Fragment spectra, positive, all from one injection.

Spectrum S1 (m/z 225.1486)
(69.034 158) C4H5O+ | (69.071 347) C5H9+ | (73.065 66) C4H9O+ | (81.071 91) C6H9+ | (93.070 70) C7H9+ | (95.050 125) C6H7O+ | (95.086 153) C7H11+ | (97.065 470) C6H9O+ | (105.070 97) C8H9+ | (107.086 232) C8H11+ | (109.065 122) C7H9O+ | (111.081 994) C7H11O+ | (115.076 307) C6H11O2+ | (119.086 93) C9H11+ | (121.101 155) C9H13+ | (123.081 139) C8H11O+ | (123.117 180) C9H15+ | (147.117 312) C11H15+ | (161.096 86) C11H13O+ | (165.128 739) C11H17O+ | (207.138 123) C13H19O2+ | (225.149 999) C13H21O3+ precursor
Result: The ion is C13H21O3+. Confidence 0.99. Retention time: 3.0 min.

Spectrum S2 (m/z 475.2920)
(70.066 636) C4H8N+ | (72.081 115) C4H10N+ | (86.097 28) | (88.862 11) | (120.081 193) C8H10N+ | (162.092 11) | (166.087 13) | (183.150 26) | (206.081 23) | (219.149 101) C13H19N2O+ | (229.155 999) C11H21N2O3+ | (247.145 28)
Result: The ion is C25H39N4O5+. Class: Polypeptides. Confidence 1.00. Retention time: 3.1 min.

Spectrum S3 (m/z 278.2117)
(57.071 23) C4H9+ | (72.955 12) | (87.898 12) | (93.058 12) | (176.144 38) C12H18N+ | (190.123 20) C12H16NO+ | (202.898 12) | (204.139 282) C13H18NO+ | (208.131 14) | (209.012 46) | (211.059 14) | (222.149 172) C13H20NO2+ | (227.023 108) | (237.006 18) | (255.017 25) | (273.029 28) | (278.212 999) C17H28NO2+ precursor
Result: The ion is C17H28NO2+. Confidence 0.99. Retention time: 3.0 min.

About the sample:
Organism or sample type: Homo sapiens
Instrument: Q Exactive
Material: feces
Treatment: anti-inflammatory diet
Clinical group: rheumatoid arthritis
Extract: methanol-water (1:1)
Time: visit T2
Method: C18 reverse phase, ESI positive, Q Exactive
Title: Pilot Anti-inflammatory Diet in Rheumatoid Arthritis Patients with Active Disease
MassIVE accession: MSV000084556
